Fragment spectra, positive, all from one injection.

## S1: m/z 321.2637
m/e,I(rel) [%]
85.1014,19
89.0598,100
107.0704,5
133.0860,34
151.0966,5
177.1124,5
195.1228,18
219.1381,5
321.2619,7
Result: Ion formula C17H37O5+; adduct and structure open. tR 594 s.
Peak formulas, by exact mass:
  85.1014 = C6H13+
  107.0704 = C4H11O3+
  151.0966 = C6H15O4+ (loss of C11H22O)
  195.1228 = C8H19O5+ (loss of C9H18)
  321.2619 = C17H37O5+ (precursor)

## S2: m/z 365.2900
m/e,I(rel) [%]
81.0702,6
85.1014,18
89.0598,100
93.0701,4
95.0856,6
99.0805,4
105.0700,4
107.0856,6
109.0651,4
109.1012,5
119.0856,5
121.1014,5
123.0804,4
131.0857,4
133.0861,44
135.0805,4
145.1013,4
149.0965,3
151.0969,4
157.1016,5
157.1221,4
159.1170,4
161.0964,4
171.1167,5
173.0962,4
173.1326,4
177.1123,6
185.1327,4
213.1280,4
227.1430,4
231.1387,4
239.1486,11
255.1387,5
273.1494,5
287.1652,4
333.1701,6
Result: C19H41O6+; most likely C19H40O6 as [M+H]+. No structure assigned. tR 595 s.
Peak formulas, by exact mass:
  81.0702 = C6H9+
  85.1014 = C6H13+
  89.0598 = C4H9O2+
  93.0701 = C7H9+
  95.0856 = C7H11+
  107.0856 = C8H11+
  109.1012 = C8H13+
  119.0856 = C9H11+
  121.1014 = C9H13+
  123.0804 = C8H11O+
  133.0861 = C6H13O3+
  145.1013 = C11H13+
  151.0969 = C6H15O4+
  157.1016 = C12H13+
  171.1167 = C13H15+ (loss of C6H26O6)
  177.1123 = C8H17O4+ (loss of C11H24O2)
  239.1486 = C10H23O6+ (loss of C9H18)
Candidates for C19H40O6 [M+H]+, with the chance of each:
  3,6,9,12,15-Pentaoxatetracosan-1-ol, CCCCCCCCCOCCOCCOCCOCCOCCO (0.44)
  CCCCCC(C)CCOCCOCCOCCOCCOCCO (0.06)
  CCCCCCC(C)COCCOCCOCCOCCOCCO (0.04)
  CC(C)CCCCCCOCCOCCOCCOCCOCCO (0.04)
  CCC(C)CCCCCOCCOCCOCCOCCOCCO (0.03)
  none of these (0.39)

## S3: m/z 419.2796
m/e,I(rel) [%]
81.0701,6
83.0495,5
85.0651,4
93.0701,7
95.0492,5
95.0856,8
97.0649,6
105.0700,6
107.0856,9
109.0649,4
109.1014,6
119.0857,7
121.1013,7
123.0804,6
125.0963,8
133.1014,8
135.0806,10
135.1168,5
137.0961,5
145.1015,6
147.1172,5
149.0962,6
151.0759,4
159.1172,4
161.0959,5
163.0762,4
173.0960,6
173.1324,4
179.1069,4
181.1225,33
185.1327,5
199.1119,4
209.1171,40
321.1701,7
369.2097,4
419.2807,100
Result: Ion formula C25H39O5+; adduct and structure open. tR 597 s.
Peak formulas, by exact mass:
  81.0701 = C6H9+
  83.0495 = C5H7O+
  85.0651 = C5H9O+
  93.0701 = C7H9+
  95.0492 = C6H7O+
  95.0856 = C7H11+
  97.0649 = C6H9O+
  105.0700 = C8H9+
  107.0856 = C8H11+
  109.0649 = C7H9O+
  109.1014 = C8H13+
  119.0857 = C9H11+
  121.1013 = C9H13+
  123.0804 = C8H11O+
  125.0963 = C8H13O+
  133.1014 = C10H13+
  135.0806 = C9H11O+
  135.1168 = C10H15+
  137.0961 = C9H13O+
  145.1015 = C11H13+
  147.1172 = C11H15+
  149.0962 = C10H13O+
  151.0759 = C9H11O2+
  159.1172 = C12H15+
  161.0959 = C11H13O+
  163.0762 = C10H11O2+
  173.0960 = C12H13O+
  173.1324 = C13H17+
  179.1069 = C11H15O2+
  181.1225 = C11H17O2+
  185.1327 = C14H17+
  199.1119 = C14H15O+
  209.1171 = C12H17O3+
  321.1701 = C18H25O5+ (loss of C7H14)
  419.2807 = C25H39O5+ (precursor)

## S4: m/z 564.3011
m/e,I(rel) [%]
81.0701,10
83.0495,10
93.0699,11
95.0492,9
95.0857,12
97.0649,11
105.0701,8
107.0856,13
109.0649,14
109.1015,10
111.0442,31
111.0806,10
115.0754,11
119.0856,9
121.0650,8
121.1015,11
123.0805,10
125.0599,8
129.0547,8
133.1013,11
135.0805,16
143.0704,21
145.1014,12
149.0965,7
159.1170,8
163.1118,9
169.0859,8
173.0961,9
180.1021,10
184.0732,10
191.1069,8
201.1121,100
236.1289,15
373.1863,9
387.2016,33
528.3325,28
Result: C26H46NO12+; most likely C26H42O12 as [M+NH4]+. No structure assigned. tR 597 s.
Peak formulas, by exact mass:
  81.0701 = C6H9+
  83.0495 = C5H7O+
  93.0699 = C7H9+
  95.0492 = C6H7O+
  95.0857 = C7H11+
  97.0649 = C6H9O+
  105.0701 = C8H9+
  107.0856 = C8H11+
  109.0649 = C7H9O+
  109.1015 = C8H13+
  111.0442 = C6H7O2+
  111.0806 = C7H11O+
  115.0754 = C6H11O2+
  119.0856 = C9H11+
  121.0650 = C8H9O+
  121.1015 = C9H13+
  123.0805 = C8H11O+
  125.0599 = C7H9O2+
  129.0547 = C6H9O3+
  133.1013 = C10H13+
  135.0805 = C9H11O+
  143.0704 = C7H11O3+
  145.1014 = C11H13+
  149.0965 = C10H13O+
  159.1170 = C12H15+
  163.1118 = C11H15O+
  169.0859 = C9H13O3+
  173.0961 = C12H13O+
  180.1021 = C10H14NO2+
  191.1069 = C12H15O2+
  201.1121 = C10H17O4+
  236.1289 = C13H18NO3+
  373.1863 = C18H29O8+ (loss of C8H17NO4)
  387.2016 = C19H31O8+ (loss of C7H15NO4)

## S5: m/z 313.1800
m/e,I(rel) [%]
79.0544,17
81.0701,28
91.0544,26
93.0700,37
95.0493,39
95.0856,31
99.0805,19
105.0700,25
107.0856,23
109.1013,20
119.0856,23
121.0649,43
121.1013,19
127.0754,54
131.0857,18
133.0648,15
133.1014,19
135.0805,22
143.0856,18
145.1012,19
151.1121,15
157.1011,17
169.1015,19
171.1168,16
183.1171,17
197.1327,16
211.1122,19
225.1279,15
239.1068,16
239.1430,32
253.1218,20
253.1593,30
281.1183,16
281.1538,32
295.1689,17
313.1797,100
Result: Ion formula C20H25O3+; adduct and structure open. tR 599 s.
Peak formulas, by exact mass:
  79.0544 = C6H7+
  81.0701 = C6H9+
  91.0544 = C7H7+
  93.0700 = C7H9+
  95.0493 = C6H7O+
  95.0856 = C7H11+
  99.0805 = C6H11O+
  105.0700 = C8H9+
  107.0856 = C8H11+
  109.1013 = C8H13+
  119.0856 = C9H11+ (loss of C11H14O3)
  121.0649 = C8H9O+ (loss of C12H16O2)
  121.1013 = C9H13+ (loss of C11H12O3)
  127.0754 = C7H11O2+ (loss of C13H14O)
  131.0857 = C10H11+ (loss of C10H14O3)
  133.0648 = C9H9O+ (loss of C11H16O2)
  133.1014 = C10H13+ (loss of C10H12O3)
  135.0805 = C9H11O+ (loss of C11H14O2)
  143.0856 = C11H11+ (loss of C9H14O3)
  145.1012 = C11H13+ (loss of C9H12O3)
  151.1121 = C10H15O+ (loss of C10H10O2)
  157.1011 = C12H13+ (loss of C8H12O3)
  169.1015 = C13H13+ (loss of C7H12O3)
  171.1168 = C13H15+ (loss of C7H10O3)
  183.1171 = C14H15+ (loss of C6H10O3)
  197.1327 = C15H17+ (loss of C5H8O3)
  211.1122 = C15H15O+ (loss of C5H10O2)
  225.1279 = C16H17O+ (loss of C4H8O2)
  239.1068 = C16H15O2+ (loss of C4H10O)
  239.1430 = C17H19O+ (loss of C3H6O2)
  253.1218 = C17H17O2+ (loss of C3H8O)
  253.1593 = C18H21O+ (loss of C2H4O2)
  281.1538 = C19H21O2+ (loss of CH4O)
  295.1689 = C20H23O2+ (loss of H2O)
  313.1797 = C20H25O3+ (precursor)

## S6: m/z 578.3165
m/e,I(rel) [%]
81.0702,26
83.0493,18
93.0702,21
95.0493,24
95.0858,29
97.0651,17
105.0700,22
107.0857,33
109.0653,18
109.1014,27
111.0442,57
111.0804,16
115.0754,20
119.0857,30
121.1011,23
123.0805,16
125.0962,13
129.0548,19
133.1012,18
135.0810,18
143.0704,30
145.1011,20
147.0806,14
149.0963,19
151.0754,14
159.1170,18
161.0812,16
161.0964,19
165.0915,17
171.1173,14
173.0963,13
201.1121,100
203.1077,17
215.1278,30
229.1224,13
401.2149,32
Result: C27H48NO12+; most likely C27H44O12 as [M+NH4]+. No structure assigned. tR 602 s.
Peak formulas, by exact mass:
  81.0702 = C6H9+
  83.0493 = C5H7O+
  93.0702 = C7H9+
  95.0493 = C6H7O+
  95.0858 = C7H11+
  97.0651 = C6H9O+
  105.0700 = C8H9+
  107.0857 = C8H11+
  109.0653 = C7H9O+
  109.1014 = C8H13+
  111.0442 = C6H7O2+
  111.0804 = C7H11O+
  115.0754 = C6H11O2+
  119.0857 = C9H11+
  121.1011 = C9H13+
  123.0805 = C8H11O+
  125.0962 = C8H13O+
  129.0548 = C6H9O3+
  133.1012 = C10H13+
  135.0810 = C9H11O+
  143.0704 = C7H11O3+
  145.1011 = C11H13+
  147.0806 = C10H11O+
  149.0963 = C10H13O+
  151.0754 = C9H11O2+
  159.1170 = C12H15+
  161.0812 = C7H13O4+
  161.0964 = C11H13O+
  165.0915 = C10H13O2+
  171.1173 = C13H15+
  173.0963 = C12H13O+
  201.1121 = C10H17O4+
  203.1077 = C13H15O2+
  215.1278 = C11H19O4+
  229.1224 = C15H17O2+

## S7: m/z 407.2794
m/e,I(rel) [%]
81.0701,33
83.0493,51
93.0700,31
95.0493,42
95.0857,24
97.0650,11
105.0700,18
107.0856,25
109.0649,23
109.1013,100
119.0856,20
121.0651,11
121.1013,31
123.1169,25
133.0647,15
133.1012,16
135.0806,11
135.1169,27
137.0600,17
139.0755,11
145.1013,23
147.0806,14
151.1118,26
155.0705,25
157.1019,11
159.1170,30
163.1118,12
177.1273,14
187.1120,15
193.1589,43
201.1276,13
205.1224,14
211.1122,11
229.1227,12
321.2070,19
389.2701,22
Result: Ion formula C24H39O5+; adduct and structure open. tR 608 s.
Peak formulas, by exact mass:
  81.0701 = C6H9+
  83.0493 = C5H7O+
  93.0700 = C7H9+
  95.0493 = C6H7O+
  95.0857 = C7H11+
  97.0650 = C6H9O+
  105.0700 = C8H9+
  107.0856 = C8H11+
  109.0649 = C7H9O+
  109.1013 = C8H13+
  119.0856 = C9H11+
  121.0651 = C8H9O+
  121.1013 = C9H13+
  123.1169 = C9H15+
  133.0647 = C9H9O+
  133.1012 = C10H13+
  135.0806 = C9H11O+
  135.1169 = C10H15+
  137.0600 = C8H9O2+
  139.0755 = C8H11O2+
  145.1013 = C11H13+
  147.0806 = C10H11O+
  151.1118 = C10H15O+
  155.0705 = C8H11O3+
  157.1019 = C12H13+
  159.1170 = C12H15+
  163.1118 = C11H15O+
  177.1273 = C12H17O+
  187.1120 = C13H15O+
  193.1589 = C13H21O+
  201.1276 = C14H17O+
  205.1224 = C13H17O2+
  211.1122 = C15H15O+ (loss of C9H24O4)
  321.2070 = C19H29O4+ (loss of C5H10O)
  389.2701 = C24H37O4+ (loss of H2O)

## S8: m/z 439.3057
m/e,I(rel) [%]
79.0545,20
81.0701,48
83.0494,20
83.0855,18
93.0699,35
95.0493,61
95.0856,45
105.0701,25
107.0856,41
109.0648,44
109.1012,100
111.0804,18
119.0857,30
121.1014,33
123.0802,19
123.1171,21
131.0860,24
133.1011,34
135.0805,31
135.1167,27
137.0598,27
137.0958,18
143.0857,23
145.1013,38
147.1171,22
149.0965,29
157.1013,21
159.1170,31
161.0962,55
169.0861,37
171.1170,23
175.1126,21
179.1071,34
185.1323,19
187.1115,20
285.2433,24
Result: C25H43O6+; most likely C25H42O6 as [M+H]+. No structure assigned. tR 611 s.
Peak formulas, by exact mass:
  79.0545 = C6H7+
  81.0701 = C6H9+
  83.0494 = C5H7O+
  83.0855 = C6H11+
  93.0699 = C7H9+
  95.0493 = C6H7O+
  95.0856 = C7H11+
  105.0701 = C8H9+
  107.0856 = C8H11+
  109.0648 = C7H9O+
  109.1012 = C8H13+
  111.0804 = C7H11O+
  119.0857 = C9H11+
  121.1014 = C9H13+
  123.0802 = C8H11O+
  123.1171 = C9H15+
  131.0860 = C10H11+
  133.1011 = C10H13+
  135.0805 = C9H11O+
  135.1167 = C10H15+
  137.0598 = C8H9O2+
  137.0958 = C9H13O+
  143.0857 = C11H11+
  145.1013 = C11H13+
  147.1171 = C11H15+
  149.0965 = C10H13O+
  157.1013 = C12H13+
  159.1170 = C12H15+
  161.0962 = C11H13O+
  169.0861 = C9H13O3+
  171.1170 = C13H15+
  175.1126 = C12H15O+
  179.1071 = C11H15O2+
  185.1323 = C14H17+
  187.1115 = C13H15O+
  285.2433 = C17H33O3+ (loss of C8H10O3)

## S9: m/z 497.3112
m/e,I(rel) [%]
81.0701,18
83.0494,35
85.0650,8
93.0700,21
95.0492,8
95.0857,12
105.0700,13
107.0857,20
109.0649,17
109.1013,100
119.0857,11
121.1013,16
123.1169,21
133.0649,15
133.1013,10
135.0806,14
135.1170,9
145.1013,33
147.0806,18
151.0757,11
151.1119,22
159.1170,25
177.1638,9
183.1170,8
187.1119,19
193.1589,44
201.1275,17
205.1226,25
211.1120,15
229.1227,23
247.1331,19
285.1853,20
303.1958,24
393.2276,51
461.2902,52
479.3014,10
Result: Ion formula C27H45O8+; adduct and structure open. tR 612 s.
Peak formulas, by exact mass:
  81.0701 = C6H9+
  83.0494 = C5H7O+
  85.0650 = C5H9O+
  93.0700 = C7H9+
  95.0492 = C6H7O+
  95.0857 = C7H11+
  105.0700 = C8H9+
  107.0857 = C8H11+
  109.0649 = C7H9O+
  109.1013 = C8H13+
  119.0857 = C9H11+
  121.1013 = C9H13+
  123.1169 = C9H15+
  133.0649 = C9H9O+
  133.1013 = C10H13+
  135.0806 = C9H11O+
  135.1170 = C10H15+
  145.1013 = C11H13+
  147.0806 = C10H11O+
  151.0757 = C9H11O2+
  151.1119 = C10H15O+
  159.1170 = C12H15+
  177.1638 = C13H21+
  183.1170 = C14H15+
  187.1119 = C13H15O+
  193.1589 = C13H21O+
  201.1275 = C14H17O+
  205.1226 = C13H17O2+
  211.1120 = C15H15O+
  229.1227 = C15H17O2+
  247.1331 = C15H19O3+
  303.1958 = C19H27O3+ (loss of C8H18O5)
  393.2276 = C22H33O6+ (loss of C5H12O2)
  461.2902 = C27H41O6+ (loss of 2 H2O)
  479.3014 = C27H43O7+ (loss of H2O)

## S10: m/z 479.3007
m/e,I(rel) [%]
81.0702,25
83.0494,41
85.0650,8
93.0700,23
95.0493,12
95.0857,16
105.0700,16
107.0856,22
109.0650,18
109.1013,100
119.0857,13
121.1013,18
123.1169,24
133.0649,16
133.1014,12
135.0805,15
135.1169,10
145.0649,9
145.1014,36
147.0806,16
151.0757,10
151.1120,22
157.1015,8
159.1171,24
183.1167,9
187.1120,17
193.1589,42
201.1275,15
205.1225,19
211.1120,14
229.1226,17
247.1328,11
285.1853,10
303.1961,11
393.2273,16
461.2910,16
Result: Ion formula C27H43O7+; adduct and structure open. tR 612 s.
Peak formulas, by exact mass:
  81.0702 = C6H9+
  83.0494 = C5H7O+
  85.0650 = C5H9O+
  93.0700 = C7H9+
  95.0493 = C6H7O+
  95.0857 = C7H11+
  105.0700 = C8H9+
  107.0856 = C8H11+
  109.0650 = C7H9O+
  109.1013 = C8H13+
  119.0857 = C9H11+
  121.1013 = C9H13+
  123.1169 = C9H15+
  133.0649 = C9H9O+
  133.1014 = C10H13+
  135.0805 = C9H11O+
  135.1169 = C10H15+
  145.0649 = C10H9O+
  145.1014 = C11H13+
  147.0806 = C10H11O+
  151.0757 = C9H11O2+
  151.1120 = C10H15O+
  157.1015 = C12H13+
  159.1171 = C12H15+
  183.1167 = C14H15+
  187.1120 = C13H15O+
  193.1589 = C13H21O+
  201.1275 = C14H17O+
  205.1225 = C13H17O2+
  211.1120 = C15H15O+
  229.1226 = C15H17O2+
  247.1328 = C15H19O3+
  285.1853 = C19H25O2+ (loss of C8H18O5)
  303.1961 = C19H27O3+ (loss of C8H16O4)
  393.2273 = C22H33O6+ (loss of C5H10O)
  461.2910 = C27H41O6+ (loss of H2O)

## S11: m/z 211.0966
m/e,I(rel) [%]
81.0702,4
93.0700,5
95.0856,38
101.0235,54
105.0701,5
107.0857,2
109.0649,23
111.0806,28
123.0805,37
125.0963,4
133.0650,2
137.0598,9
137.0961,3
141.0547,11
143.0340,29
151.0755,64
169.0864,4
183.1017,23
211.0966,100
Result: Ion formula C11H15O4+; adduct and structure open. tR 616 s.
Peak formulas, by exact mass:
  81.0702 = C6H9+ (loss of C5H6O4)
  93.0700 = C7H9+ (loss of C4H6O4)
  95.0856 = C7H11+ (loss of C4H4O4)
  101.0235 = C4H5O3+ (loss of C7H10O)
  105.0701 = C8H9+ (loss of C3H6O4)
  109.0649 = C7H9O+ (loss of C4H6O3)
  111.0806 = C7H11O+ (loss of C4H4O3)
  123.0805 = C8H11O+ (loss of C3H4O3)
  125.0963 = C8H13O+ (loss of C3H2O3)
  137.0598 = C8H9O2+ (loss of C3H6O2)
  137.0961 = C9H13O+ (loss of C2H2O3)
  141.0547 = C7H9O3+ (loss of C4H6O)
  143.0340 = C6H7O4+ (loss of C5H8)
  151.0755 = C9H11O2+ (loss of C2H4O2)
  169.0864 = C9H13O3+ (loss of C2H2O)
  183.1017 = C10H15O3+ (loss of CO)
  211.0966 = C11H15O4+ (precursor)

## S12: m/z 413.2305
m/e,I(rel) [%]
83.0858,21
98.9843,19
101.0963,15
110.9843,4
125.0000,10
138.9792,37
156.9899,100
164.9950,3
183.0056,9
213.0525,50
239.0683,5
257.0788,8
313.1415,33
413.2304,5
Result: C18H38O8P+; most likely C18H37O8P as [M+H]+. No structure assigned. tR 618 s.
Peak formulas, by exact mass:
  83.0858 = C6H11+
  98.9843 = H4O4P+
  101.0963 = C6H13O+
  125.0000 = C2H6O4P+
  138.9792 = C2H4O5P+
  156.9899 = C2H6O6P+
  183.0056 = C4H8O6P+
  213.0525 = C6H14O6P+
  239.0683 = C8H16O6P+ (loss of C10H22O2)
  257.0788 = C8H18O7P+ (loss of C10H20O)
  313.1415 = C12H26O7P+ (loss of C6H12O)
  413.2304 = C18H38O8P+ (precursor)
Candidates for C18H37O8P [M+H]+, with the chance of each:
  CCCCOCCOP(=O)(OCCOCCCC)OCC(=O)OCCCC (in silico) (0.17)
  none of these (0.83)

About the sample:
Source given for the study: Ocean Environmental Samples
Acquired on: Q Exactive
Sample metadata: method: Q Exactive LC-MS
Project: 220420 PlumesBlooms EnvMetabOrbi
